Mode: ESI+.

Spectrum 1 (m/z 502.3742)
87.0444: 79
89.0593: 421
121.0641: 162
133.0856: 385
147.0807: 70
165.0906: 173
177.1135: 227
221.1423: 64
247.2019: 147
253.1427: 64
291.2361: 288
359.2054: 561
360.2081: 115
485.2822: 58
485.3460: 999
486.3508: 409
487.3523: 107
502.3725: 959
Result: Ion formula C27H52NO7+; adduct and structure open. Confidence 0.90. Observed at 6.5 min.
Peak formulas, by exact mass: 87.0444 C4H7O2+; 121.0641 C8H9O+; 147.0807 C10H11O+; 165.0906 C10H13O2+; 253.1427 C14H21O4+; 359.2054 C18H31O7+ loss of C9H21N; 485.3460 C27H49O7+ loss of NH3; 502.3725 precursor

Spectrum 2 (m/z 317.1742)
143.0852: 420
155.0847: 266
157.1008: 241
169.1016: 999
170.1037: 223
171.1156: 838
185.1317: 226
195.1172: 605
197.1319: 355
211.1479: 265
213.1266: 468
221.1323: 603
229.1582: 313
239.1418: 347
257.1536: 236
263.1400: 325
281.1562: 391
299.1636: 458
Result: Ion C19H25O4+, likely [M+H]+ of C19H24O4; structure open. Confidence 0.88. Observed at 3.3 min.
Peak formulas, by exact mass: 143.0852 C11H11+ loss of C8H14O4; 155.0847 C12H11+ loss of C7H14O4; 157.1008 C12H13+ loss of C7H12O4; 169.1016 C13H13+ loss of C6H12O4; 171.1156 C13H15+ loss of C6H10O4; 185.1317 C14H17+ loss of C5H8O4; 195.1172 C15H15+ loss of C4H10O4; 197.1319 C15H17+ loss of C4H8O4; 211.1479 C16H19+ loss of C3H6O4; 213.1266 C15H17O+ loss of C4H8O3; 221.1323 C17H17+ loss of C2H8O4; 229.1582 C16H21O+ loss of C3H4O3; 239.1418 C17H19O+ loss of C2H6O3; 257.1536 C17H21O2+ loss of C2H4O2; 299.1636 C19H23O3+ loss of H2O

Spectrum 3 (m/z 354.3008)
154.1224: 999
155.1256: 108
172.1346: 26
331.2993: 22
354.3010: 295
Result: Ion formula C21H40NO3+; adduct and structure open. Confidence 0.98. Observed at 6.8 min.
Peak formulas, by exact mass: 154.1224 C9H16NO+; 354.3010 precursor

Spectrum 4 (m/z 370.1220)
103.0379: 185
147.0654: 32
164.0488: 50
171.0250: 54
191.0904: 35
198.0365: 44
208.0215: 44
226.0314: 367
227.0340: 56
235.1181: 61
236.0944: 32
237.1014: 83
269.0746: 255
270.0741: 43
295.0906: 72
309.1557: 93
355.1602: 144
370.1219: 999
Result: Ion C19H20N3O3S+, likely [M+H]+ of C19H19N3O3S; structure open. Likely class: Benzothiazepines. Confidence 0.91. Observed at 2.5 min.
Peak formulas, by exact mass: 103.0379 C4H7O3+; 171.0250 C11H7S+ loss of C8H13N3O3; 198.0365 C12H8NS+ loss of C7H12N2O3; 226.0314 C13H8NOS+ loss of C6H12N2O2; 237.1014 C15H13N2O+ loss of C4H7NO2S; 269.0746 C15H13N2OS+ loss of C4H7NO2; 295.0906 C17H15N2OS+ loss of C2H5NO2; 370.1219 precursor
Structure candidates for C19H19N3O3S [M+H]+, most likely first: O=C(O)CN1CCN(C2=Nc3ccc(O)cc3Sc3ccccc32)CC1 (in silico): 0.20; something else: 0.80

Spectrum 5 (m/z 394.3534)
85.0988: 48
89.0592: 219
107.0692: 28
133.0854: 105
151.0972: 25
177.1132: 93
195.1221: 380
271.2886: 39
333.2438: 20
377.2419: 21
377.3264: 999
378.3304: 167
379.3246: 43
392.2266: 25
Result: Ion C21H48NO5+, likely [M+NH4]+ of C21H44O5; structure open. Confidence 0.90. Observed at 7.1 min.
Peak formulas, by exact mass: 195.1221 C8H19O5+ loss of C13H29N; 377.3264 C21H45O5+ loss of NH3
Structure candidates for C21H44O5 [M+NH4]+, most likely first: 2-[2-[2-(2-tridecoxyethoxy)ethoxy]ethoxy]ethanol, CCCCCCCCCCCCCOCCOCCOCCOCCO: 0.25; 2-[2-[2-[2-(11-methyldodecoxy)ethoxy]ethoxy]ethoxy]ethanol, CC(C)CCCCCCCCCCOCCOCCOCCOCCO: 0.03; something else: 0.72

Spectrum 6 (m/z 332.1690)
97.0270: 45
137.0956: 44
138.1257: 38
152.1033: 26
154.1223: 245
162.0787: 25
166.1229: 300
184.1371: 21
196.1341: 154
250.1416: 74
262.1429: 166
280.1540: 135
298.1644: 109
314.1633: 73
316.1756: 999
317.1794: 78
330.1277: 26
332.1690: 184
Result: Unknown. Observed at 2.3 min.

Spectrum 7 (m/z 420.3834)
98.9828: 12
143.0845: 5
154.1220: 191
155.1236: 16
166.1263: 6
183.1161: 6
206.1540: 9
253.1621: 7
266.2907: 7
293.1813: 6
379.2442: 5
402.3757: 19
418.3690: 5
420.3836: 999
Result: Ion formula C27H50NO2+; adduct and structure open. Confidence 0.98. Observed at 8.8 min.
Peak formulas, by exact mass: 154.1220 C9H16NO+; 206.1540 C13H20NO+; 420.3836 precursor

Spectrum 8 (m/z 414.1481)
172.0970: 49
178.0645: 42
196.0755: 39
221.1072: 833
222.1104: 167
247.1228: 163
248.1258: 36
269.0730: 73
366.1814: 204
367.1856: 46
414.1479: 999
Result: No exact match. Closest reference: Quetiapine Sulfoxide, [O-][S+]1c2ccccc2N=C(N2CCN(CCOCCO)CC2)c2ccccc21 ([M+H]+ 400.1689), shifted by +13.9793 (+O -H2). Formula C21H23N3O4S, [M+H]+. Suggests CH2 oxidized to a carbonyl. Treat the relationship as a lead only. Observed at 3.2 min.
Peak formulas, by exact mass: 172.0970 C8H14NO3+; 221.1072 C15H13N2+ loss of C6H11NO4S; 247.1228 C17H15N2+ loss of C4H9NO4S; 269.0730 C15H13N2OS+ loss of C6H11NO3; 366.1814 C21H24N3O3+ loss of OS; 414.1479 precursor

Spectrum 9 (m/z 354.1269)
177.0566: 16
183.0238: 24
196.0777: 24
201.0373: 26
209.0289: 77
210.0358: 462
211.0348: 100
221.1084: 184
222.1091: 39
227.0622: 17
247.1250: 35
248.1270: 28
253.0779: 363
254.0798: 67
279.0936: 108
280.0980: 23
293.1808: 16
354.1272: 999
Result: Ion C19H20N3O2S+, likely [M+H]+ of C19H19N3O2S; structure open. Likely class: Benzothiazepines. Confidence 0.98. Observed at 3.5 min.
Peak formulas, by exact mass: 196.0777 C10H14NOS+ loss of C9H6N2O; 201.0373 C12H9OS+ loss of C7H11N3O; 209.0289 C13H7NS+•; 210.0358 C13H8NS+ loss of C6H12N2O2; 253.0779 C15H13N2S+ loss of C4H7NO2; 279.0936 C17H15N2S+ loss of C2H5NO2; 354.1272 precursor
Structure candidates for C19H19N3O2S [M+H]+, most likely first: O=C(O)CN1CCN(C2=Nc3ccccc3Sc3ccccc32)CC1 (in silico): 0.21; something else: 0.79

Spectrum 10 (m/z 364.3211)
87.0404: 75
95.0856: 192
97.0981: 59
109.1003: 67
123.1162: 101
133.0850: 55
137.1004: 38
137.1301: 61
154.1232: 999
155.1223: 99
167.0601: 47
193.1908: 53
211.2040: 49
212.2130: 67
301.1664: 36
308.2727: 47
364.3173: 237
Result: Ion formula C23H42NO2+; adduct and structure open. Confidence 0.96. Observed at 8.0 min.
Peak formulas, by exact mass: 95.0856 C7H11+; 109.1003 C8H13+; 123.1162 C9H15+; 154.1232 C9H16NO+; 211.2040 C14H27O+ loss of C9H15NO; 364.3173 precursor

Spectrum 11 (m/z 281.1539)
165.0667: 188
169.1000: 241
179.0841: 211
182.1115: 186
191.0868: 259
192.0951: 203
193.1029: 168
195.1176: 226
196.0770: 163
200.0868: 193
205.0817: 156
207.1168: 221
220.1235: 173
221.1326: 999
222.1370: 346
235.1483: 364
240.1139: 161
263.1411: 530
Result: Ion formula C19H21O2+; adduct and structure open. Confidence 0.98. Observed at 3.3 min.
Peak formulas, by exact mass: 169.1000 C13H13+ loss of C6H8O2; 179.0841 C14H11+ loss of C5H10O2; 195.1176 C15H15+ loss of C4H6O2; 207.1168 C16H15+ loss of C3H6O2; 220.1235 C17H16+•; 221.1326 C17H17+ loss of C2H4O2; 235.1483 C18H19+ loss of CH2O2; 240.1139 C16H16O2+•; 263.1411 C19H19O+ loss of H2O

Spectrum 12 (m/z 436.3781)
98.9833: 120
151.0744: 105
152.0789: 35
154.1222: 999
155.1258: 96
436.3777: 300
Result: Ion C27H50NO3+, likely [M+H]+ of C27H49NO3; structure open. Confidence 0.96. Observed at 8.0 min.
Peak formulas, by exact mass: 151.0744 C9H11O2+; 154.1222 C9H16NO+; 436.3777 precursor

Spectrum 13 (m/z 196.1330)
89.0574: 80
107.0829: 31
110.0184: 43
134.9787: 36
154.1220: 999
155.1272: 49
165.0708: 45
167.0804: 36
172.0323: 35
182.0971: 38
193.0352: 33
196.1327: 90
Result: Ion formula C11H18NO2+; adduct and structure open. Confidence 0.98. Observed at 3.2 min.
Peak formulas, by exact mass: 154.1220 C9H16NO+ loss of C2H2O; 196.1327 precursor

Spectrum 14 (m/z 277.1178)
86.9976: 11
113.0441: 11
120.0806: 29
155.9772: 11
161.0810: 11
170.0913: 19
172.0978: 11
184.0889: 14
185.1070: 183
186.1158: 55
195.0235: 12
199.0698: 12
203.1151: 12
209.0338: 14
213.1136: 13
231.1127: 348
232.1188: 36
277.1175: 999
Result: Ion C14H17N2O4+, likely [M+H]+ of C14H16N2O4; structure open. Confidence 0.80. Observed at 2.7 min.
Peak formulas, by exact mass: 120.0806 C8H10N+ loss of C6H7NO4; 185.1070 C12H13N2+ loss of C2H4O4; 186.1158 C12H14N2+•; 231.1127 C13H15N2O2+ loss of CH2O2; 277.1175 precursor

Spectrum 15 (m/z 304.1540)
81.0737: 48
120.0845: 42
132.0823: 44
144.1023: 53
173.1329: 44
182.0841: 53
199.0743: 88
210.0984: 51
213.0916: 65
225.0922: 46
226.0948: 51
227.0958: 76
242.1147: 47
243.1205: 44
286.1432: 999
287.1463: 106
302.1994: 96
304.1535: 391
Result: Ion C17H22NO4+, likely [M+H]+ of C17H21NO4; structure open. Confidence 1.00. Observed at 2.0 min.
Peak formulas, by exact mass: 144.1023 C7H14NO2+ loss of C10H8O2; 173.1329 C13H17+ loss of C4H5NO4; 199.0743 C13H11O2+ loss of C4H11NO2; 213.0916 C14H13O2+ loss of C3H9NO2; 286.1432 C17H20NO3+ loss of H2O; 304.1535 precursor
Structure candidates for C17H21NO4 [M+H]+, most likely first: Hydromorphinol, CN1CCC23c4c5ccc(O)c4OC2C(O)CCC3(O)C1C5: 0.49; nor-6-Oxycodol, COc1ccc2c3c1OC1C(O)CCC4(O)C(C2)NCCC314: 0.10; something else: 0.41

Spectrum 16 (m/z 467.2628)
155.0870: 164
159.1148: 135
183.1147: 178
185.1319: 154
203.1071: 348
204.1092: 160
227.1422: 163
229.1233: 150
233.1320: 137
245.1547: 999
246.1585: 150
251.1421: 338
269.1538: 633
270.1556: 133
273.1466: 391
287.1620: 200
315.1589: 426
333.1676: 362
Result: Ion C25H39O8+, likely [M+H]+ of C25H38O8; structure open. Confidence 0.92. Observed at 4.4 min.
Peak formulas, by exact mass: 185.1319 C14H17+; 203.1071 C13H15O2+; 227.1422 C16H19O+; 229.1233 C15H17O2+; 233.1320 C18H17+; 245.1547 C16H21O2+; 251.1421 C18H19O+; 273.1466 C17H21O3+ loss of C8H18O5; 287.1620 C18H23O3+ loss of C7H16O5; 333.1676 C19H25O5+ loss of C6H14O3

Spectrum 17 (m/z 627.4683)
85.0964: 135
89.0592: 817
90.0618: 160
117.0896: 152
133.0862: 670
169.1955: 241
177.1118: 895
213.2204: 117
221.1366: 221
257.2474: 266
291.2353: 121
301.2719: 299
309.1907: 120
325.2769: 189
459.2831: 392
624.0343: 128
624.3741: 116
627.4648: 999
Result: Ion C32H67O11+, likely [M+H]+ of C32H66O11; structure open. Confidence 0.93. Observed at 6.6 min.
Peak formulas, by exact mass: 89.0592 C4H9O2+; 133.0862 C6H13O3+; 169.1955 C12H25+; 213.2204 C14H29O+; 221.1366 C10H21O5+; 257.2474 C16H33O2+; 301.2719 C18H37O3+; 309.1907 C14H29O7+; 627.4648 precursor
Structure candidates for C32H66O11 [M+H]+, most likely first: CCCCCCCCCCCCOCCOCCOCCOCCOCCOCCOCCOCCOCCOCCO: 0.46; something else: 0.54

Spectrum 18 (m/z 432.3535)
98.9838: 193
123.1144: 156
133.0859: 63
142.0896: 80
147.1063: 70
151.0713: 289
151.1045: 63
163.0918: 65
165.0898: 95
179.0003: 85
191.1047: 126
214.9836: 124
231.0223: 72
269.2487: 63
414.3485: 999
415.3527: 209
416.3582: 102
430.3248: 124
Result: No confident match or formula. Observed at 7.9 min.

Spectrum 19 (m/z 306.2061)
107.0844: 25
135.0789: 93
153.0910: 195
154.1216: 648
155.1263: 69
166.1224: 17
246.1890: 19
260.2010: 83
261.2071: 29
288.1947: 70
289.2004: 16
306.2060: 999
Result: Ion C18H28NO3+, likely [M+H]+ of C18H27NO3; structure open. Confidence 0.95. Observed at 5.3 min.
Peak formulas, by exact mass: 153.0910 C9H13O2+ loss of C9H15NO; 154.1216 C9H16NO+ loss of C9H12O2; 260.2010 C17H26NO+ loss of CH2O2; 288.1947 C18H26NO2+ loss of H2O; 306.2060 precursor

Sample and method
Sample origin: Homo sapiens
Instrument: maXis
Study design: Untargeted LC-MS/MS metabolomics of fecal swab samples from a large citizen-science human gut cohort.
Material: feces
Extract: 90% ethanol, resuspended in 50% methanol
Study: AmericanGut3K dataset
